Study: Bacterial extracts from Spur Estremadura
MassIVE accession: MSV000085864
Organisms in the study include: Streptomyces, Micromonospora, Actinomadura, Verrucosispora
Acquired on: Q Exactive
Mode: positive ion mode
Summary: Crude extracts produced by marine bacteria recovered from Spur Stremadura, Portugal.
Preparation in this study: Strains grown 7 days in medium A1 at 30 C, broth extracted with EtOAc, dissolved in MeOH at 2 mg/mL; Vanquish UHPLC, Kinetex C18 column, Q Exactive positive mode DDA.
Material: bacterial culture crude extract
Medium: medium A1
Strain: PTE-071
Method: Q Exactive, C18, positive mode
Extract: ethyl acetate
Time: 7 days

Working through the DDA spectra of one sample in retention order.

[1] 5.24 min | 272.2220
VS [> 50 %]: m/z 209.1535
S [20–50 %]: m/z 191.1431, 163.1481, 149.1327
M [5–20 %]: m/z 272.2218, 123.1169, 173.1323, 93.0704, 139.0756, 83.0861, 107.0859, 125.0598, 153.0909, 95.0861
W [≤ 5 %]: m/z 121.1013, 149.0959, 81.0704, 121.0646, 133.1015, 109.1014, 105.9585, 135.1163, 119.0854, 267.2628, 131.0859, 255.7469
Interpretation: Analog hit: 2-(6-hydroxy-6-methyloctyl)-2H-furan-5-one | CCC(C)(O)CCCCCC1C=CC(=O)O1 | [M+NH4]+ | delta +28.0313 | +C2H4. 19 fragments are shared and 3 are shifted. So [M+NH4]+ of C15H26O3. Treat the relationship as a lead only.
Peak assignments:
  m/z 81.0704 C6H9+
  m/z 83.0861 C6H11+
  m/z 93.0704 C7H9+
  m/z 95.0861 C7H11+
  m/z 107.0859 C8H11+
  m/z 109.1014 C8H13+
  m/z 119.0854 C9H11+
  m/z 121.0646 C8H9O+
  m/z 121.1013 C9H13+
  m/z 123.1169 C9H15+
  m/z 125.0598 C7H9O2+
  m/z 131.0859 C10H11+
  m/z 133.1015 C10H13+
  m/z 135.1163 C10H15+
  m/z 139.0756 C8H11O2+
  m/z 149.0959 C10H13O+
  m/z 149.1327 C11H17+
  m/z 163.1481 C12H19+
  m/z 173.1323 C13H17+
  m/z 191.1431 C13H19O+
  m/z 209.1535 C13H21O2+
  m/z 272.2218 C15H30NO3+ precursor

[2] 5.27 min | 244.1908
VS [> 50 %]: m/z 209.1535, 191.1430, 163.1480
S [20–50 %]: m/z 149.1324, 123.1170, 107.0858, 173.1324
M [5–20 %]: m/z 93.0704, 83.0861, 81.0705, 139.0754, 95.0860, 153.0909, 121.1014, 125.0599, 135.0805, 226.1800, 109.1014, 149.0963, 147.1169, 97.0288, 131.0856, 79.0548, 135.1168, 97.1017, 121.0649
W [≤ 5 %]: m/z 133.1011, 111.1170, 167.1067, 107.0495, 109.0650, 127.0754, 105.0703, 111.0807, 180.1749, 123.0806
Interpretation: C13H26NO3+; most likely C13H22O3 as [M+NH4]+. No structure assigned. (p = 0.98).
Peak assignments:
  m/z 79.0548 C6H7+
  m/z 81.0705 C6H9+
  m/z 83.0861 C6H11+
  m/z 93.0704 C7H9+
  m/z 95.0860 C7H11+
  m/z 97.0288 C5H5O2+
  m/z 97.1017 C7H13+
  m/z 107.0858 C8H11+
  m/z 109.1014 C8H13+
  m/z 111.1170 C8H15+
  m/z 121.0649 C8H9O+
  m/z 121.1014 C9H13+
  m/z 123.1170 C9H15+
  m/z 125.0599 C7H9O2+
  m/z 131.0856 C10H11+
  m/z 133.1011 C10H13+
  m/z 135.1168 C10H15+
  m/z 147.1169 C11H15+
  m/z 149.0963 C10H13O+
  m/z 149.1324 C11H17+
  m/z 163.1480 C12H19+
  m/z 167.1067 C10H15O2+
  m/z 173.1324 C13H17+
  m/z 191.1430 C13H19O+
  m/z 209.1535 C13H21O2+
  m/z 226.1800 C13H24NO2+

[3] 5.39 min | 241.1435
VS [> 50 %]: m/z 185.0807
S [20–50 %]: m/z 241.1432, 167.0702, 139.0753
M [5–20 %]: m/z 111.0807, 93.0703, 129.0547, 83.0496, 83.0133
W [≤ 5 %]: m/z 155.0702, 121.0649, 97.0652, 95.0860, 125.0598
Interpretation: The ion is C13H21O4+. (p = 1.00).
Peak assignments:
  m/z 83.0133 C4H3O2+
  m/z 83.0496 C5H7O+
  m/z 93.0703 C7H9+
  m/z 111.0807 C7H11O+
  m/z 121.0649 C8H9O+
  m/z 129.0547 C6H9O3+
  m/z 139.0753 C8H11O2+
  m/z 155.0702 C8H11O3+
  m/z 167.0702 C9H11O3+
  m/z 185.0807 C9H13O4+
  m/z 241.1432 C13H21O4+ precursor

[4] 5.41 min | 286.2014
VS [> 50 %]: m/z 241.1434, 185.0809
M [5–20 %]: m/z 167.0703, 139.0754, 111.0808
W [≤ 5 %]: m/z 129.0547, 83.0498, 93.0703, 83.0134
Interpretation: The ion is C15H28NO4+. (p = 1.00).
Peak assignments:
  m/z 111.0808 C7H11O+
  m/z 139.0754 C8H11O2+
  m/z 185.0809 C9H13O4+
  m/z 241.1434 C13H21O4+

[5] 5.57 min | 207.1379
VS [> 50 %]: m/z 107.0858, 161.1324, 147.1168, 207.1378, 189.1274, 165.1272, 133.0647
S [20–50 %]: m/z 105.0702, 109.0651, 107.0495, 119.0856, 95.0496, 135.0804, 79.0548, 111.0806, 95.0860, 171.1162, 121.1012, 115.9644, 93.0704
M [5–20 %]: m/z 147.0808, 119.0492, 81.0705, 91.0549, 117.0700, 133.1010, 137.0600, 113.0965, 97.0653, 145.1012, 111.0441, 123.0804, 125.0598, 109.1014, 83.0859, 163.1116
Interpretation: The ion is C13H19O2+. (p = 1.00).
Peak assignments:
  m/z 79.0548 C6H7+
  m/z 81.0705 C6H9+
  m/z 83.0859 C6H11+
  m/z 91.0549 C7H7+
  m/z 93.0704 C7H9+
  m/z 95.0496 C6H7O+
  m/z 95.0860 C7H11+
  m/z 97.0653 C6H9O+
  m/z 105.0702 C8H9+
  m/z 107.0495 C7H7O+
  m/z 107.0858 C8H11+
  m/z 109.0651 C7H9O+
  m/z 109.1014 C8H13+
  m/z 111.0441 C6H7O2+
  m/z 111.0806 C7H11O+
  m/z 113.0965 C7H13O+
  m/z 117.0700 C9H9+
  m/z 119.0492 C8H7O+
  m/z 119.0856 C9H11+
  m/z 121.1012 C9H13+
  m/z 123.0804 C8H11O+
  m/z 125.0598 C7H9O2+
  m/z 133.0647 C9H9O+
  m/z 133.1010 C10H13+
  m/z 135.0804 C9H11O+
  m/z 137.0600 C8H9O2+
  m/z 145.1012 C11H13+
  m/z 147.0808 C10H11O+
  m/z 147.1168 C11H15+
  m/z 161.1324 C12H17+
  m/z 163.1116 C11H15O+
  m/z 165.1272 C11H17O+
  m/z 171.1162 C13H15+
  m/z 189.1274 C13H17O+
  m/z 207.1378 C13H19O2+ precursor

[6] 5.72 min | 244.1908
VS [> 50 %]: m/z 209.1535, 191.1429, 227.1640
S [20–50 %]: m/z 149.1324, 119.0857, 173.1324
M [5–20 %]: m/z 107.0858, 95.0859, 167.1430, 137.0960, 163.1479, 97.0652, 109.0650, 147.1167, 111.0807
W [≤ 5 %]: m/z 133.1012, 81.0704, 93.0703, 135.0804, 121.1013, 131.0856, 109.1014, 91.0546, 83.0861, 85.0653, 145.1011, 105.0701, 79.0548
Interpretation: C13H26NO3+; most likely C13H22O3 as [M+NH4]+. No structure assigned. (p = 0.96).
Peak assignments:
  m/z 81.0704 C6H9+
  m/z 93.0703 C7H9+
  m/z 95.0859 C7H11+
  m/z 97.0652 C6H9O+
  m/z 107.0858 C8H11+
  m/z 109.0650 C7H9O+
  m/z 111.0807 C7H11O+
  m/z 119.0857 C9H11+
  m/z 133.1012 C10H13+
  m/z 147.1167 C11H15+
  m/z 149.1324 C11H17+
  m/z 163.1479 C12H19+
  m/z 167.1430 C11H19O+
  m/z 173.1324 C13H17+
  m/z 191.1429 C13H19O+
  m/z 209.1535 C13H21O2+
  m/z 227.1640 C13H23O3+

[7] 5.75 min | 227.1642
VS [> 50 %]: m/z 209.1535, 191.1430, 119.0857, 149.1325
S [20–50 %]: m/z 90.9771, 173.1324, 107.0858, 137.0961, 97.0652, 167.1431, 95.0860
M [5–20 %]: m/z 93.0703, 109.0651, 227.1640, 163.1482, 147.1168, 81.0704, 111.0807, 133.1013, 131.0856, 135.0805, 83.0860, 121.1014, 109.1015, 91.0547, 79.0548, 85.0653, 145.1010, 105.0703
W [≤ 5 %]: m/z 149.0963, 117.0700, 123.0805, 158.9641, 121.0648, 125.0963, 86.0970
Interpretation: The ion is C13H23O3+. (p = 1.00) May be an in-source fragment of 6.
Peak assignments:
  m/z 79.0548 C6H7+
  m/z 81.0704 C6H9+
  m/z 83.0860 C6H11+
  m/z 85.0653 C5H9O+
  m/z 91.0547 C7H7+
  m/z 93.0703 C7H9+
  m/z 95.0860 C7H11+
  m/z 97.0652 C6H9O+
  m/z 105.0703 C8H9+
  m/z 107.0858 C8H11+
  m/z 109.0651 C7H9O+
  m/z 109.1015 C8H13+
  m/z 111.0807 C7H11O+
  m/z 117.0700 C9H9+
  m/z 119.0857 C9H11+
  m/z 121.1014 C9H13+
  m/z 123.0805 C8H11O+
  m/z 131.0856 C10H11+
  m/z 133.1013 C10H13+
  m/z 137.0961 C9H13O+
  m/z 145.1010 C11H13+
  m/z 147.1168 C11H15+
  m/z 149.0963 C10H13O+
  m/z 149.1325 C11H17+
  m/z 163.1482 C12H19+
  m/z 167.1431 C11H19O+
  m/z 173.1324 C13H17+
  m/z 191.1430 C13H19O+
  m/z 209.1535 C13H21O2+
  m/z 227.1640 C13H23O3+ precursor

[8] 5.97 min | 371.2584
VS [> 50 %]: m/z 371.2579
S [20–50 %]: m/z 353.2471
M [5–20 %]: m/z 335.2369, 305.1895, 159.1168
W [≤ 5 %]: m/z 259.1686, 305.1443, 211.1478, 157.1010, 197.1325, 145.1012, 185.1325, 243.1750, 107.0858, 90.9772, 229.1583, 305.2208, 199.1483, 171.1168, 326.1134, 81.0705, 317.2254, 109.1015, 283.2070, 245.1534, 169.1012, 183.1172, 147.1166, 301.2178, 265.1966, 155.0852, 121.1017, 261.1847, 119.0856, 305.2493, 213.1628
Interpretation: The ion is C24H35O3+. Likely class: Steroids and steroid derivatives. Possibly formed in the source. (p = 1.00).
Peak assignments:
  m/z 81.0705 C6H9+
  m/z 107.0858 C8H11+
  m/z 109.1015 C8H13+
  m/z 119.0856 C9H11+
  m/z 121.1017 C9H13+
  m/z 145.1012 C11H13+
  m/z 147.1166 C11H15+
  m/z 155.0852 C12H11+
  m/z 157.1010 C12H13+
  m/z 159.1168 C12H15+
  m/z 169.1012 C13H13+
  m/z 171.1168 C13H15+
  m/z 183.1172 C14H15+
  m/z 185.1325 C14H17+
  m/z 197.1325 C15H17+
  m/z 199.1483 C15H19+
  m/z 211.1478 C16H19+
  m/z 229.1583 C16H21O+
  m/z 243.1750 C17H23O+
  m/z 245.1534 C16H21O2+
  m/z 259.1686 C17H23O2+
  m/z 261.1847 C17H25O2+
  m/z 265.1966 C20H25+
  m/z 283.2070 C20H27O+
  m/z 301.2178 C20H29O2+
  m/z 305.1895 C22H25O+
  m/z 305.2493 C20H33O2+
  m/z 335.2369 C24H31O+
  m/z 353.2471 C24H33O2+
  m/z 371.2579 C24H35O3+ precursor

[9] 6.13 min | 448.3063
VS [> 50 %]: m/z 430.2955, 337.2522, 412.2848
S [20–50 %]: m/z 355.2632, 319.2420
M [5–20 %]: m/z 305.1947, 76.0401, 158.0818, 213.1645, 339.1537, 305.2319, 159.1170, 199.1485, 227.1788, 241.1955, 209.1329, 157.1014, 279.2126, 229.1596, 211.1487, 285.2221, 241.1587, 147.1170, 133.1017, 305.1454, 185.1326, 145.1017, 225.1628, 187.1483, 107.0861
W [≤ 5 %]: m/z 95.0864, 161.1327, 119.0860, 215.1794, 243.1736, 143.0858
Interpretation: The ion is C26H42NO5+. Likely class: Steroids and steroid derivatives. (p = 1.00).
Peak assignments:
  m/z 76.0401 C2H6NO2+
  m/z 95.0864 C7H11+
  m/z 107.0861 C8H11+
  m/z 119.0860 C9H11+
  m/z 133.1017 C10H13+
  m/z 143.0858 C11H11+
  m/z 145.1017 C11H13+
  m/z 147.1170 C11H15+
  m/z 157.1014 C12H13+
  m/z 158.0818 C7H12NO3+
  m/z 159.1170 C12H15+
  m/z 161.1327 C12H17+
  m/z 185.1326 C14H17+
  m/z 187.1483 C14H19+
  m/z 199.1485 C15H19+
  m/z 209.1329 C16H17+
  m/z 211.1487 C16H19+
  m/z 213.1645 C16H21+
  m/z 215.1794 C16H23+
  m/z 227.1788 C17H23+
  m/z 229.1596 C16H21O+
  m/z 241.1587 C17H21O+
  m/z 241.1955 C18H25+
  m/z 243.1736 C17H23O+
  m/z 285.2221 C20H29O+
  m/z 305.2319 C16H33O5+
  m/z 319.2420 C24H31+
  m/z 337.2522 C24H33O+
  m/z 355.2632 C24H35O2+
  m/z 412.2848 C26H38NO3+
  m/z 430.2955 C26H40NO4+

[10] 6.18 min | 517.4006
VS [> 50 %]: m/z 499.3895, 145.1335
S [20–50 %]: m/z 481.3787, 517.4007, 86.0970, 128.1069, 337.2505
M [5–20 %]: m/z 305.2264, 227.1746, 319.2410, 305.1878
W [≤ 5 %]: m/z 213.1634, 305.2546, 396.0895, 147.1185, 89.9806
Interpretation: The ion is C31H53N2O4+. Likely class: Steroids and steroid derivatives. (p = 1.00).
Peak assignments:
  m/z 86.0970 C5H12N+
  m/z 128.1069 C7H14NO+
  m/z 145.1335 C7H17N2O+
  m/z 213.1634 C16H21+
  m/z 305.1878 C17H25N2O3+
  m/z 337.2505 C19H33N2O3+
  m/z 481.3787 C31H49N2O2+
  m/z 499.3895 C31H51N2O3+
  m/z 517.4007 C31H53N2O4+ precursor

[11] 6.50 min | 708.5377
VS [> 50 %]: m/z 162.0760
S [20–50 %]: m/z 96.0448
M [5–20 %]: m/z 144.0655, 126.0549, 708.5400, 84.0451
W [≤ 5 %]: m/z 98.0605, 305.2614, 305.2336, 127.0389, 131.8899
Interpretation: The ion is C41H74NO8+. Likely class: Prenol lipids. (p = 1.00).
Peak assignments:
  m/z 84.0451 C4H6NO+
  m/z 96.0448 C5H6NO+
  m/z 98.0605 C5H8NO+
  m/z 126.0549 C6H8NO2+
  m/z 144.0655 C6H10NO3+
  m/z 162.0760 C6H12NO4+
  m/z 708.5400 C41H74NO8+ precursor

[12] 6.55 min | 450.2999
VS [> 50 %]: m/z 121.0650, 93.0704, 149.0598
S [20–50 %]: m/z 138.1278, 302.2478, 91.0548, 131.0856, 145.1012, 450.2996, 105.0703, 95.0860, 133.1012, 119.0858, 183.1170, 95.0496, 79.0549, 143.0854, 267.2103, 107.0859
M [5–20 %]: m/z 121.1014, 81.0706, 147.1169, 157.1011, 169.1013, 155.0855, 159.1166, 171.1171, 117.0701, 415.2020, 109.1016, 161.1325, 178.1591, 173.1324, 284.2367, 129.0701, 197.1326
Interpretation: C29H40NO3+; most likely C29H39NO3 as [M+H]+. No structure assigned. (p = 0.74).
Peak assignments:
  m/z 79.0549 C6H7+
  m/z 81.0706 C6H9+
  m/z 91.0548 C7H7+
  m/z 93.0704 C7H9+
  m/z 95.0496 C6H7O+
  m/z 95.0860 C7H11+
  m/z 105.0703 C8H9+
  m/z 107.0859 C8H11+
  m/z 109.1016 C8H13+
  m/z 117.0701 C9H9+
  m/z 119.0858 C9H11+
  m/z 121.0650 C8H9O+
  m/z 121.1014 C9H13+
  m/z 129.0701 C10H9+
  m/z 131.0856 C10H11+
  m/z 133.1012 C10H13+
  m/z 138.1278 C9H16N+
  m/z 143.0854 C11H11+
  m/z 145.1012 C11H13+
  m/z 147.1169 C11H15+
  m/z 149.0598 C9H9O2+
  m/z 155.0855 C12H11+
  m/z 157.1011 C12H13+
  m/z 159.1166 C12H15+
  m/z 161.1325 C12H17+
  m/z 169.1013 C13H13+
  m/z 171.1171 C13H15+
  m/z 173.1324 C13H17+
  m/z 178.1591 C12H20N+
  m/z 183.1170 C14H15+
  m/z 197.1326 C15H17+
  m/z 267.2103 C20H27+
  m/z 284.2367 C20H30N+
  m/z 302.2478 C20H32NO+
  m/z 450.2996 C29H40NO3+ precursor
Chance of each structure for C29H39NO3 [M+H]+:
  heronamide C, CCCC=CC=CCC1CC=CC=C(C)C=CC=CC(O)C(O)C=C(C)C=CC=CC(=O)N1 (39%)
  CCCC=CC=CCC1C=CC=C(C)C=CC=CCC(O)C(O)C=C(C)C=CC=CC(=O)N1 (9%)
  not listed (52%)

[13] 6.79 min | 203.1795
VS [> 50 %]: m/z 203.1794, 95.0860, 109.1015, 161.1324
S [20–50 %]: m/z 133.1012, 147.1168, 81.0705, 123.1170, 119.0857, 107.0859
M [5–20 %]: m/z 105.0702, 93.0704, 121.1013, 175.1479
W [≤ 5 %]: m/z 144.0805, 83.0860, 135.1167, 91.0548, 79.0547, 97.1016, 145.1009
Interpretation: The ion is C15H23+. (p = 1.00).
Peak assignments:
  m/z 81.0705 C6H9+
  m/z 83.0860 C6H11+
  m/z 93.0704 C7H9+
  m/z 95.0860 C7H11+
  m/z 105.0702 C8H9+
  m/z 107.0859 C8H11+
  m/z 109.1015 C8H13+
  m/z 119.0857 C9H11+
  m/z 121.1013 C9H13+
  m/z 123.1170 C9H15+
  m/z 133.1012 C10H13+
  m/z 135.1167 C10H15+
  m/z 147.1168 C11H15+
  m/z 161.1324 C12H17+
  m/z 175.1479 C13H19+
  m/z 203.1794 C15H23+ precursor

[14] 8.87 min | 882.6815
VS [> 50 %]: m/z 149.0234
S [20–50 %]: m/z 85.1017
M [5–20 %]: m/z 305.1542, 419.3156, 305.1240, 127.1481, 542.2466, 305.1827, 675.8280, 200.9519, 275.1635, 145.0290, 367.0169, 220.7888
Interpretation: C54H92NO8+; most likely C27H44O4 as [2M+NH4]+. No structure assigned. Another ion of the same compound would help confirm this. (p = 0.91).
Peak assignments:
  m/z 85.1017 C6H13+
  m/z 127.1481 C9H19+
  m/z 145.0290 C9H5O2+
  m/z 149.0234 C8H5O3+
  m/z 275.1635 C17H23O3+
  m/z 305.1240 C13H21O8+
  m/z 305.1542 C21H21O2+
  m/z 419.3156 C26H43O4+

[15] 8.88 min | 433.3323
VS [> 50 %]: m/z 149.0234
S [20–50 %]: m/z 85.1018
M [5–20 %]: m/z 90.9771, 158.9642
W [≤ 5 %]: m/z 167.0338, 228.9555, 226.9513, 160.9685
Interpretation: C27H45O4+; most likely C27H44O4 as [M+H]+. No structure assigned. (p = 0.96).
Peak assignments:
  m/z 85.1018 C6H13+
  m/z 149.0234 C8H5O3+
  m/z 167.0338 C8H7O4+
